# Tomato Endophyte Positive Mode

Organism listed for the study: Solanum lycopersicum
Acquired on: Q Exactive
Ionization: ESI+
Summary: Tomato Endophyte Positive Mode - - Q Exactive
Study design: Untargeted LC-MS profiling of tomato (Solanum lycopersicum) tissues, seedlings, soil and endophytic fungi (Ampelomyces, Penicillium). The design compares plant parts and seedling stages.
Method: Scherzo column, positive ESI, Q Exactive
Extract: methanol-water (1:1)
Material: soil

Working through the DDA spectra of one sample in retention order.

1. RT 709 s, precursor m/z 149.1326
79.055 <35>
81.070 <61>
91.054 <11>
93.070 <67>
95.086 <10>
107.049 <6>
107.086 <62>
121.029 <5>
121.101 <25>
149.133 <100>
Composition C11H17+; not identified further.
Annotated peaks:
  m/z 79.055 C6H7+ (loss of C5H10)
  m/z 81.070 C6H9+ (loss of C5H8)
  m/z 91.054 C7H7+ (loss of C4H10)
  m/z 93.070 C7H9+ (loss of C4H8)
  m/z 95.086 C7H11+ (loss of C4H6)
  m/z 107.086 C8H11+ (loss of C3H6)
  m/z 121.101 C9H13+ (loss of C2H4)
  m/z 149.133 C11H17+ (precursor)

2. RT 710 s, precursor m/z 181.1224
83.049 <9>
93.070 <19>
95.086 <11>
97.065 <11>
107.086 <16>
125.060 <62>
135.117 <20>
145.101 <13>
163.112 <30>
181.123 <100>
Ion C11H17O2+, likely [M+H]+ of C11H16O2; structure open.
Annotated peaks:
  m/z 83.049 C5H7O+ (loss of C6H10O)
  m/z 93.070 C7H9+ (loss of C4H8O2)
  m/z 95.086 C7H11+ (loss of C4H6O2)
  m/z 97.065 C6H9O+ (loss of C5H8O)
  m/z 107.086 C8H11+ (loss of C3H6O2)
  m/z 125.060 C7H9O2+ (loss of C4H8)
  m/z 135.117 C10H15+ (loss of CH2O2)
  m/z 145.101 C11H13+ (loss of 2 H2O)
  m/z 163.112 C11H15O+ (loss of H2O)
  m/z 181.123 C11H17O2+ (precursor)

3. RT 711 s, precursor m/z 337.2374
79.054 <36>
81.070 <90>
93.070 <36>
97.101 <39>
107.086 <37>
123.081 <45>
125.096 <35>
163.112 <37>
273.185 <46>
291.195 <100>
Composition C20H33O4+; not identified further.
Annotated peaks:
  m/z 79.054 C6H7+
  m/z 81.070 C6H9+
  m/z 93.070 C7H9+
  m/z 97.101 C7H13+
  m/z 107.086 C8H11+
  m/z 123.081 C8H11O+
  m/z 125.096 C8H13O+
  m/z 163.112 C11H15O+
  m/z 273.185 C18H25O2+ (loss of C2H8O2)
  m/z 291.195 C18H27O3+ (loss of C2H6O)

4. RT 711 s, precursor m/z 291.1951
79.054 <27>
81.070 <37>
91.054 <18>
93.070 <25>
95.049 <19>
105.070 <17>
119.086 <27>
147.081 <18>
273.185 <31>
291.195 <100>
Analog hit: 8-[3-oxo-2-[(E)-pent-2-enyl]cyclopenten-1-yl]octanoic acid | CCC=CCC1=C(CCCCCCCC(=O)O)CCC1=O | [M+H]+ | delta -2.0157 | -H2. Formula C18H26O3, [M+H]+. Reads as two fewer hydrogens (one more ring or double bond). The formula is firmer than the structure. Possibly an in-source product of 3.
Annotated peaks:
  m/z 79.054 C6H7+
  m/z 81.070 C6H9+
  m/z 91.054 C7H7+
  m/z 93.070 C7H9+
  m/z 95.049 C6H7O+
  m/z 105.070 C8H9+
  m/z 119.086 C9H11+
  m/z 147.081 C10H11O+
  m/z 273.185 C18H25O2+ (loss of H2O)
  m/z 291.195 C18H27O3+ (precursor)

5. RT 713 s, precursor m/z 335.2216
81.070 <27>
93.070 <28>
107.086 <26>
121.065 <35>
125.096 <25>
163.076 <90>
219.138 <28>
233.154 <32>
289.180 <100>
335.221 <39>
Composition C20H31O4+; not identified further.
Annotated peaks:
  m/z 81.070 C6H9+
  m/z 93.070 C7H9+
  m/z 107.086 C8H11+
  m/z 121.065 C8H9O+
  m/z 125.096 C8H13O+
  m/z 163.076 C10H11O2+
  m/z 219.138 C14H19O2+
  m/z 233.154 C15H21O2+
  m/z 289.180 C18H25O3+ (loss of C2H6O)
  m/z 335.221 C20H31O4+ (precursor)

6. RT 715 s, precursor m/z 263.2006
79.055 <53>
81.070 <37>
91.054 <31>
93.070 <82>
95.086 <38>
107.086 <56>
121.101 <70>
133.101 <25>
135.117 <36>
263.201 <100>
Composition C17H27O2+; not identified further.
Annotated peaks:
  m/z 79.055 C6H7+
  m/z 81.070 C6H9+
  m/z 91.054 C7H7+
  m/z 93.070 C7H9+
  m/z 95.086 C7H11+
  m/z 107.086 C8H11+
  m/z 121.101 C9H13+
  m/z 133.101 C10H13+
  m/z 135.117 C10H15+
  m/z 263.201 C17H27O2+ (precursor)

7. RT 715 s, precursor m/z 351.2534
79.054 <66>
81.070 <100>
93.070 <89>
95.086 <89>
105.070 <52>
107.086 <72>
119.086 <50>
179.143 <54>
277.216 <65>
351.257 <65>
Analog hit: FA 18:3;O | [M+H]+ | delta +56.0262 | +C3H4O. So [M+H]+ of C21H34O4. The formula is firmer than the structure.
Annotated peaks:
  m/z 79.054 C6H7+
  m/z 81.070 C6H9+
  m/z 93.070 C7H9+
  m/z 95.086 C7H11+
  m/z 105.070 C8H9+
  m/z 107.086 C8H11+
  m/z 119.086 C9H11+
  m/z 179.143 C12H19O+
  m/z 277.216 C18H29O2+ (loss of C3H6O2)
  m/z 351.257 C21H35O4+ (precursor)

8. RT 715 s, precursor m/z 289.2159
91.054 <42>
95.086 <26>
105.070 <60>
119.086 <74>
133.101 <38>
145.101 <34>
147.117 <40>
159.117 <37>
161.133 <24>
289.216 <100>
Composition C19H29O2+; not identified further.
Annotated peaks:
  m/z 91.054 C7H7+
  m/z 95.086 C7H11+
  m/z 105.070 C8H9+
  m/z 119.086 C9H11+
  m/z 133.101 C10H13+
  m/z 145.101 C11H13+
  m/z 147.117 C11H15+
  m/z 159.117 C12H15+
  m/z 161.133 C12H17+
  m/z 289.216 C19H29O2+ (precursor)

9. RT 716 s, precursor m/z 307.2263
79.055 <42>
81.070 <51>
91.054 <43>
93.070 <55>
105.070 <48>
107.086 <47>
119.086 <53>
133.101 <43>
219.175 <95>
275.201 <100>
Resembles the [M+H]+ spectrum of 13-Hydroxy-7,14-labdadien-6-one (C=CC(C)(O)CCC1C(C)=CC(=O)C2C(C)(C)CCCC12C, m/z 305.2475); the precursor differs by +O -CH2. Likely C19H30O3, observed as [M+H]+. The link is tentative.
Annotated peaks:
  m/z 79.055 C6H7+
  m/z 81.070 C6H9+
  m/z 91.054 C7H7+
  m/z 93.070 C7H9+
  m/z 105.070 C8H9+
  m/z 107.086 C8H11+
  m/z 119.086 C9H11+
  m/z 133.101 C10H13+
  m/z 219.175 C15H23O+ (loss of C4H8O2)

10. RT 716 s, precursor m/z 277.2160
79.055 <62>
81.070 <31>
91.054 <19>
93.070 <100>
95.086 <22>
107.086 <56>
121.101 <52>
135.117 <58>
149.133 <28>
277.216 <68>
Composition C18H29O2+; not identified further.
Annotated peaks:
  m/z 79.055 C6H7+
  m/z 81.070 C6H9+
  m/z 91.054 C7H7+
  m/z 93.070 C7H9+
  m/z 95.086 C7H11+
  m/z 107.086 C8H11+
  m/z 121.101 C9H13+
  m/z 135.117 C10H15+
  m/z 149.133 C11H17+
  m/z 277.216 C18H29O2+ (precursor)

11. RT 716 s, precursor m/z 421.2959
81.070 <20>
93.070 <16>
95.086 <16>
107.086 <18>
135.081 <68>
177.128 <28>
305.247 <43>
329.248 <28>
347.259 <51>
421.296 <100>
Tentative composition C25H41O5+.
Annotated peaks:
  m/z 81.070 C6H9+
  m/z 93.070 C7H9+
  m/z 95.086 C7H11+
  m/z 107.086 C8H11+
  m/z 135.081 C9H11O+
  m/z 177.128 C12H17O+
  m/z 305.247 C20H33O2+
  m/z 329.248 C22H33O2+ (loss of C3H8O3)
  m/z 347.259 C22H35O3+ (loss of C3H6O2)
  m/z 421.296 C25H41O5+ (precursor)

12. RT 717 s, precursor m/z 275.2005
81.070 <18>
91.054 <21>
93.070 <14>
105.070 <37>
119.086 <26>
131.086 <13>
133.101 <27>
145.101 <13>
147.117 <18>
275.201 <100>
Composition C18H27O2+; not identified further. Class: Fatty Acyls.
Annotated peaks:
  m/z 81.070 C6H9+
  m/z 91.054 C7H7+
  m/z 93.070 C7H9+
  m/z 105.070 C8H9+
  m/z 119.086 C9H11+
  m/z 131.086 C10H11+
  m/z 133.101 C10H13+
  m/z 145.101 C11H13+
  m/z 147.117 C11H15+
  m/z 275.201 C18H27O2+ (precursor)
